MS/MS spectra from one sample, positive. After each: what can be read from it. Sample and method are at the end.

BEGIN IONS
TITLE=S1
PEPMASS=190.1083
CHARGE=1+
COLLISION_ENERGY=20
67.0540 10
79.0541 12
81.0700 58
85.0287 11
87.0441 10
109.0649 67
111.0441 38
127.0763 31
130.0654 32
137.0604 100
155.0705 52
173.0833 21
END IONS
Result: The ion is C8H16NO4+. Elutes at 218 s.
Peaks:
- 155.0705 C8H11O3+ loss of H2O + NH3
- 137.0604 C8H9O2+ loss of 2 H2O + NH3
- 127.0763 C7H11O2+ loss of CH5NO2
- 111.0441 C6H7O2+ loss of C2H9NO2
- 109.0649 C7H9O+ loss of CH7NO3
- 87.0441 C4H7O2+ loss of C4H9NO2
- 85.0287 C4H5O2+ loss of C4H11NO2
- 81.0700 C6H9+ loss of C2H7NO4
- 79.0541 C6H7+ loss of C2H9NO4
- 67.0540 C5H7+ loss of C3H9NO4

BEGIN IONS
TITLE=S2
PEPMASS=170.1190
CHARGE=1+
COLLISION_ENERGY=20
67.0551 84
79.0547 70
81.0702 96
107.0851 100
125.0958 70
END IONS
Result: The ion is C9H16NO2+. Elutes at 238 s.
Peaks:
- 125.0958 C8H13O+ loss of CH3NO
- 107.0851 C8H11+ loss of CH5NO2
- 81.0702 C6H9+ loss of C3H7NO2
- 79.0547 C6H7+ loss of C3H9NO2
- 67.0551 C5H7+ loss of C4H9NO2

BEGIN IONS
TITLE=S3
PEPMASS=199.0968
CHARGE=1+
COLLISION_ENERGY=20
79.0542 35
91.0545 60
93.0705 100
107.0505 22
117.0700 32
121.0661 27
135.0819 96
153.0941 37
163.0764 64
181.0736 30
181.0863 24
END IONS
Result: The ion is C10H15O4+. Elutes at 240 s.
Peaks:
- 181.0863 C10H13O3+ loss of H2O
- 163.0764 C10H11O2+ loss of 2 H2O
- 135.0819 C9H11O+ loss of CH2O2 + H2O
- 121.0661 C8H9O+ loss of C2H6O3
- 117.0700 C9H9+ loss of CH6O4
- 107.0505 C7H7O+ loss of C3H8O3
- 93.0705 C7H9+ loss of C3H6O4
- 91.0545 C7H7+ loss of C3H8O4
- 79.0542 C6H7+ loss of C4H8O4

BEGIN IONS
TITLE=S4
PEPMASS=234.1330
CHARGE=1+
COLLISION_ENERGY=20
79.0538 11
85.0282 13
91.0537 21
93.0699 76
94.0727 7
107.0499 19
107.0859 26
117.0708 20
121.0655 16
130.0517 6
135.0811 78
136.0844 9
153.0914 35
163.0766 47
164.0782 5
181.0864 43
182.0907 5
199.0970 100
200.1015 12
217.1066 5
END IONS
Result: C10H20NO5+; most likely C10H16O5 as [M+NH4]+. No structure assigned. Elutes at 246 s.
Peaks:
- 217.1066 C10H17O5+ loss of NH3
- 199.0970 C10H15O4+ loss of H2O + NH3
- 181.0864 C10H13O3+ loss of 2 H2O + NH3
- 163.0766 C10H11O2+ loss of H9NO3
- 153.0914 C9H13O2+ loss of CH7NO3
- 135.0811 C9H11O+ loss of CH9NO4
- 121.0655 C8H9O+ loss of C2H11NO4
- 117.0708 C9H9+ loss of CH11NO5
- 107.0859 C8H11+ loss of C2H9NO5
- 107.0499 C7H7O+ loss of C3H13NO4
- 93.0699 C7H9+ loss of C3H11NO5
- 91.0537 C7H7+ loss of C3H13NO5
- 85.0282 C4H5O2+ loss of C6H15NO3
- 79.0538 C6H7+ loss of C4H13NO5

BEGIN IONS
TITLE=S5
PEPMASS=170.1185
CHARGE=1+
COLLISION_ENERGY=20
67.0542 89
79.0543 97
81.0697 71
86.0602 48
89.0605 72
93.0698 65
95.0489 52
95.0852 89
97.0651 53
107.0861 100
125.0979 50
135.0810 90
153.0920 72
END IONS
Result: The ion is C9H16NO2+. Elutes at 217 s.
Peaks:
- 153.0920 C9H13O2+ loss of NH3
- 135.0810 C9H11O+ loss of H2O + NH3
- 125.0979 C8H13O+ loss of CH3NO
- 107.0861 C8H11+ loss of CH5NO2
- 97.0651 C6H9O+ loss of C3H7NO
- 95.0852 C7H11+ loss of C2H5NO2
- 95.0489 C6H7O+ loss of C3H9NO
- 93.0698 C7H9+ loss of C2H7NO2
- 86.0602 C4H8NO+ loss of C5H8O
- 81.0697 C6H9+ loss of C3H7NO2
- 79.0543 C6H7+ loss of C3H9NO2
- 67.0542 C5H7+ loss of C4H9NO2

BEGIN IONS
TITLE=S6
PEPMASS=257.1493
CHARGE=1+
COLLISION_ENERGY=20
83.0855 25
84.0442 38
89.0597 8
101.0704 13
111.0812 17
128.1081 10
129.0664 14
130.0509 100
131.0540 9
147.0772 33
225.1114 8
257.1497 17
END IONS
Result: C12H21N2O4+; most likely C12H20N2O4 as [M+H]+. No structure assigned. Elutes at 234 s.
Peaks:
- 257.1497 C12H21N2O4+ precursor
- 147.0772 C5H11N2O3+ loss of C7H10O
- 130.0509 C5H8NO3+ loss of C7H13NO
- 129.0664 C5H9N2O2+ loss of C7H12O2
- 128.1081 C7H14NO+ loss of C5H7NO3
- 111.0812 C7H11O+ loss of C5H10N2O3
- 101.0704 C4H9N2O+ loss of C8H12O3
- 89.0597 C4H9O2+ loss of C8H12N2O2
- 84.0442 C4H6NO+ loss of C8H15NO3
- 83.0855 C6H11+ loss of C6H10N2O4
Possible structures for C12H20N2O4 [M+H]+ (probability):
- 17% N(2)-[(2E)-3-methylhex-2-enoyl]-glutamine, CCCC(C)=CC(=O)NC(CCC(N)=O)C(=O)O
- 6% 5-amino-2-(hept-2-enoylamino)-5-oxopentanoic acid, CCCCC=CC(=O)NC(CCC(N)=O)C(=O)O (in silico)
- 77% not listed

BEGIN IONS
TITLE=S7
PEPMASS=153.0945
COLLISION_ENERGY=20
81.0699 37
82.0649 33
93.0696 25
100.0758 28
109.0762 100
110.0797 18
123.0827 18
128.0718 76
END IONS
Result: Unknown. Elutes at 227 s.

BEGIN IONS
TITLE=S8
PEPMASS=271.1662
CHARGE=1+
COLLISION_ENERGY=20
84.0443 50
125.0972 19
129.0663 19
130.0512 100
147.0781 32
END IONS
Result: C13H23N2O4+; most likely C13H22N2O4 as [M+H]+. No structure assigned. Elutes at 226 s.
Peaks:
- 147.0781 C5H11N2O3+ loss of C8H12O
- 130.0512 C5H8NO3+ loss of C8H15NO
- 129.0663 C5H9N2O2+ loss of C8H14O2
- 125.0972 C8H13O+ loss of C5H10N2O3
- 84.0443 C4H6NO+ loss of C9H17NO3

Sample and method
Organism or sample type: Homo sapiens
Acquired on: Bruker Impact II QqTOF
Clinical group: compensated NAFLD-related cirrhosis
Method: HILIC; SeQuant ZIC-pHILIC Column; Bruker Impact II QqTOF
Material: serum
Sample: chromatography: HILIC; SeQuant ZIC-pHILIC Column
Dataset: Cirrhosis-related metabolomics study
Repository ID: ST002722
